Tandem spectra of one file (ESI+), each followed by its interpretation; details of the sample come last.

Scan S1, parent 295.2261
[55.060, 65]
[67.054, 91] (C5H7+)
[71.088, 91]
[79.054, 54] (C6H7+)
[81.033, 71] (C5H5O+)
[81.071, 70]
[93.073, 127]
[95.087, 43] (C7H11+)
[99.082, 65] (C6H11O+ (C12H20O2 lost))
[107.091, 72]
[119.083, 81]
[121.102, 158] (C9H13+ (C9H18O3 lost))
[133.099, 60]
[135.117, 203] (C10H15+ (C8H16O3 lost))
[141.093, 62]
[147.116, 78] (C11H15+ (C7H16O3 lost))
[149.131, 138]
[151.111, 199] (C10H15O+ (C8H16O2 lost))
[161.135, 66]
[179.143, 563] (C12H19O+ (C6H12O2 lost))
[189.128, 48]
[211.124, 51]
[235.161, 53]
[259.204, 70]
[277.215, 1000] (C18H29O2+ (H2O lost))
Annotation: The ion is C18H31O3+. Retention 9.5 min.

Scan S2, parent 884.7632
[517.423, 81] (C33H57O4+)
[519.440, 106] (C33H59O4+)
[573.486, 1000] (C37H65O4+)
[575.501, 564] (C37H67O4+)
[597.485, 122] (C39H65O4+)
[599.500, 86] (C39H67O4+)
[601.516, 121] (C39H69O4+)
[797.662, 52] (C51H89O6+ (C5H13N lost))
[814.687, 344]
[867.702, 336]
Annotation: Ion C56H102NO6+, likely [M+NH4]+ of C56H98O6; structure open. Retention 9.6 min.

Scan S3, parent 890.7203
[571.469, 70] (C37H63O4+)
[573.485, 123] (C37H65O4+)
[575.501, 288] (C37H67O4+)
[577.517, 590] (C37H69O4+)
[591.497, 1000] (C37H67O5+)
[593.456, 44] (C39H61O4+)
[593.510, 201] (C37H69O5+)
[595.469, 131] (C39H63O4+)
[597.484, 110] (C39H65O4+)
[603.531, 212] (C39H71O4+)
[617.512, 984] (C39H69O5+)
[619.527, 47] (C39H71O5+)
[855.740, 60]
[873.749, 366]
[884.731, 158]
Annotation: Best ion formula, uncertain: C57H96NO6+. Retention 9.6 min.

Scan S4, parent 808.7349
[88.113, 471] (C5H14N+)
[184.073, 331] (C9H12O4+•)
[495.446, 52]
[521.455, 52] (C33H61O4+)
[523.473, 151] (C33H63O4+)
[535.436, 45]
[549.486, 266] (C35H65O4+)
[551.502, 176] (C35H67O4+)
[577.517, 976] (C37H69O4+)
[605.542, 40]
[623.498, 74]
[625.512, 100]
[743.619, 297]
[747.485, 53]
[749.509, 130]
[779.609, 160]
[779.681, 236]
[789.665, 55]
[791.668, 73]
[806.564, 865]
[806.635, 195]
[806.707, 1000]
Annotation: Formula only (level 4): ion C50H98NO6+; adduct uncertain. Retention 9.6 min.

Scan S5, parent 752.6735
[88.113, 14] (C5H14N+)
[451.377, 14] (C28H51O4+)
[453.392, 204] (C28H53O4+)
[465.393, 38] (C29H53O4+)
[467.408, 56] (C29H55O4+)
[479.407, 204] (C30H55O4+)
[481.423, 43] (C30H57O4+)
[493.422, 110]
[495.439, 53] (C31H59O4+)
[507.440, 60] (C32H59O4+)
[509.453, 20]
[521.453, 17] (C33H61O4+)
[523.471, 14] (C33H63O4+)
[535.470, 62] (C34H63O4+)
[537.487, 27] (C34H65O4+)
[549.487, 21] (C35H65O4+)
[551.503, 23] (C35H67O4+)
[563.500, 117]
[565.518, 12] (C36H69O4+ (C10H21NO2 lost))
[577.516, 83] (C37H69O4+ (C9H21NO2 lost))
[591.532, 25] (C38H71O4+ (C8H19NO2 lost))
[734.732, 12]
[752.674, 1000] (precursor)
Annotation: Level 3: TG 43:1 | C46H86O6 | [M+NH4]+. Retention 9.7 min.

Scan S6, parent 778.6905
[439.377, 37] (C27H51O4+)
[467.408, 402] (C29H55O4+)
[479.406, 81]
[481.423, 164] (C30H57O4+)
[491.339, 19]
[491.409, 29] (C31H55O4+)
[493.425, 29] (C31H57O4+)
[495.440, 361] (C31H59O4+)
[505.422, 79] (C32H57O4+)
[507.440, 32] (C32H59O4+)
[519.439, 82] (C33H59O4+)
[521.453, 52]
[523.470, 357] (C33H63O4+)
[533.454, 34] (C34H61O4+)
[535.471, 23] (C34H63O4+)
[549.484, 25]
[551.500, 85]
[561.486, 89] (C36H65O4+)
[563.498, 21]
[575.501, 43] (C37H67O4+)
[577.515, 41]
[589.518, 32] (C38H69O4+ (C10H23NO2 lost))
[740.673, 47] (C45H90NO6+ (C3H2 lost))
[743.614, 81]
[761.629, 23]
[778.689, 1000] (precursor)
Annotation: Lipid: TG 45:2 (C48H88O6, [M+NH4]+). Only the total of carbons and double bonds is known. Retention 9.8 min.

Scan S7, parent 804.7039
[505.423, 45] (C32H57O4+)
[507.439, 110] (C32H59O4+)
[509.452, 77]
[517.425, 9] (C33H57O4+)
[519.438, 35] (C33H59O4+)
[521.454, 15] (C33H61O4+)
[522.521, 29]
[523.467, 9]
[531.439, 29] (C34H59O4+)
[533.455, 24] (C34H61O4+)
[540.531, 15]
[545.455, 65] (C35H61O4+)
[547.469, 66] (C35H63O4+)
[549.485, 8] (C35H65O4+)
[559.468, 58]
[561.485, 36] (C36H65O4+)
[573.490, 23] (C37H65O4+)
[575.501, 27] (C37H67O4+)
[587.500, 36] (C38H67O4+)
[589.516, 13] (C38H69O4+)
[601.516, 24] (C39H69O4+)
[603.532, 21] (C39H71O4+)
[769.667, 12] (C50H89O5+ (H2O + NH3 lost))
[771.643, 177]
[781.550, 17]
[781.697, 57]
[786.761, 12]
[787.676, 34] (C50H91O6+ (NH3 lost))
[802.124, 8]
[804.704, 1000] (precursor)
Annotation: Lipid: TG 47:3 (C50H90O6, [M+NH4]+). Retention 9.8 min.

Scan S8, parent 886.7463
[88.113, 22]
[571.471, 57] (C37H63O4+)
[573.482, 67]
[575.501, 368] (C37H67O4+)
[577.517, 352] (C37H69O4+)
[597.484, 47]
[599.502, 47] (C39H67O4+)
[601.519, 25] (C39H69O4+)
[603.531, 24] (C39H71O4+)
[613.477, 27]
[851.704, 41]
[868.733, 20]
[869.719, 170] (C55H97O7+ (NH3 lost))
[883.739, 241]
[886.746, 1000] (precursor)
Annotation: Best ion formula, uncertain: C55H100NO7+. Retention 9.9 min.

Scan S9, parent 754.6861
[453.393, 37] (C28H53O4+)
[467.408, 100] (C29H55O4+)
[481.424, 395] (C30H57O4+)
[495.439, 290] (C31H59O4+)
[509.456, 251] (C32H61O4+)
[523.469, 58] (C33H63O4+)
[537.487, 239] (C34H65O4+)
[551.502, 52] (C35H67O4+)
[565.518, 72] (C36H69O4+ (C10H23NO2 lost))
[754.690, 1000] (precursor)
Annotation: Lipid: TG 43:0 (C46H88O6, [M+NH4]+). Retention 10.0 min.

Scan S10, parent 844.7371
[261.221, 64] (C18H29O+)
[263.237, 86] (C18H31O+)
[545.453, 384] (C35H61O4+)
[547.468, 1000]
[548.997, 49]
[549.485, 387] (C35H65O4+)
[571.469, 280] (C37H63O4+)
[573.483, 561]
[575.500, 121] (C37H67O4+)
[599.498, 843]
[601.514, 209]
[809.698, 116] (C53H93O5+ (H2O + NH3 lost))
[827.706, 643]
[842.031, 63]
[844.731, 621] (precursor)
Annotation: Level 4: C53H98NO6+. Retention 10.0 min.

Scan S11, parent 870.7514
[261.221, 108] (C18H29O+)
[263.237, 73] (C18H31O+)
[337.273, 56] (C21H37O3+)
[571.469, 355] (C37H63O4+)
[573.483, 1000]
[575.498, 619]
[597.483, 606]
[599.498, 750]
[601.514, 177]
[835.713, 154] (C55H95O5+ (H2O + NH3 lost))
[853.720, 831]
[867.960, 75]
[870.746, 706] (precursor)
Annotation: Level 4: C55H100NO6+. Retention 10.1 min.

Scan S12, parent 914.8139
[88.113, 48]
[601.517, 43] (C39H69O4+)
[603.533, 1000] (C39H71O4+)
[615.495, 47] (C39H67O5+)
[897.751, 171]
Annotation: Ion C58H108NO6+, likely [M+NH4]+ of C58H104O6; structure open. Likely class: Glycerolipids. Retention 10.1 min.

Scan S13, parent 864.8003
[59.062, 44]
[88.113, 933]
[521.465, 68]
[523.473, 66] (C33H63O4+)
[538.476, 47]
[547.469, 47]
[547.482, 45]
[548.477, 67]
[549.486, 299] (C35H65O4+)
[550.489, 106]
[551.500, 819]
[552.502, 88]
[561.475, 86]
[563.465, 46]
[575.507, 83]
[577.519, 1000] (C37H69O4+)
[579.536, 100] (C37H71O4+)
[581.462, 44]
[590.487, 86]
[591.492, 153]
[600.508, 141]
[601.514, 65]
[604.548, 85] (C35H74NO6+)
[605.539, 123] (C38H71NO4+•)
[679.424, 81]
[805.728, 41] (C51H97O6+ (C3H9N lost))
[842.747, 84]
[846.719, 74]
[846.743, 42]
[847.688, 42]
[847.733, 201]
[847.778, 59] (C54H103O6+ (NH3 lost))
[859.757, 622]
[861.951, 76]
Annotation: Formula only (level 4): ion C54H106NO6+; adduct uncertain. Retention 10.2 min.

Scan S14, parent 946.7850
[599.500, 22] (C39H67O4+)
[601.517, 77] (C39H69O4+)
[623.500, 18] (C41H67O4+)
[625.515, 117] (C41H69O4+)
[627.532, 29] (C41H71O4+)
[647.498, 25]
[927.736, 348]
[929.751, 38]
[946.781, 1000] (precursor)
Annotation: triacylglycerol; TG 58:9; C61H100O6; [M+NH4]+. Retention 10.2 min.

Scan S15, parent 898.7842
[261.222, 68] (C18H29O+)
[263.238, 102] (C18H31O+)
[265.253, 53] (C18H33O+)
[337.274, 65] (C21H37O3+)
[339.290, 90] (C21H39O3+)
[575.502, 196] (C37H67O4+)
[597.486, 62] (C39H65O4+)
[599.499, 1000]
[601.102, 58]
[601.514, 968]
[602.548, 82]
[603.119, 81]
[603.530, 309]
[625.518, 204] (C41H69O4+)
[627.533, 50] (C41H71O4+)
[863.746, 176] (C57H99O5+ (H2O + NH3 lost))
[881.753, 923]
[895.904, 87]
[898.778, 658] (precursor)
Annotation: Formula only (level 4): ion C57H104NO6+; adduct uncertain. Retention 10.3 min.

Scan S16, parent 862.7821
[549.490, 11] (C35H65O4+)
[551.501, 24] (C35H67O4+)
[552.504, 20]
[553.508, 41]
[554.513, 52] (C34H68NO4+)
[555.515, 25]
[561.484, 28]
[563.502, 204] (C36H67O4+)
[565.518, 114] (C36H69O4+)
[575.503, 95] (C37H67O4+)
[577.519, 119] (C37H69O4+)
[578.520, 25]
[579.524, 70]
[580.528, 95] (C36H70NO4+)
[581.529, 71]
[589.518, 189] (C38H69O4+)
[591.532, 27] (C38H71O4+)
[603.534, 68] (C39H71O4+)
[605.547, 31] (C39H73O4+)
[854.796, 182]
[855.738, 45]
[862.784, 1000] (precursor)
Annotation: The ion is C54H104NO6+. Likely class: Glycerolipids. Retention 10.6 min.

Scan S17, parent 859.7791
[369.350, 66] (C27H45+)
[575.505, 55] (C37H67O4+)
[577.516, 604] (C37H69O4+)
[579.535, 91] (C37H71O4+)
[603.532, 364] (C39H71O4+)
[673.588, 251]
[841.774, 38]
[859.771, 1000] (precursor)
Annotation: Ion C55H103O6+, likely [M+H]+ of C55H102O6; structure open. Retention 10.7 min.

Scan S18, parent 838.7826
[147.117, 26] (C11H15+)
[161.132, 26] (C12H17+)
[369.351, 341] (C27H45+)
[537.487, 174] (C34H65O4+)
[551.502, 274] (C35H67O4+)
[565.518, 637] (C36H69O4+)
[579.533, 146] (C37H71O4+)
[593.549, 33] (C38H73O4+)
[838.784, 1000] (precursor)
Annotation: [M+NH4]+ of TG 49:0, C52H100O6 (rule-based lipid annotation). Retention 10.7 min.

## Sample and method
Run type: pooled QC
Dataset: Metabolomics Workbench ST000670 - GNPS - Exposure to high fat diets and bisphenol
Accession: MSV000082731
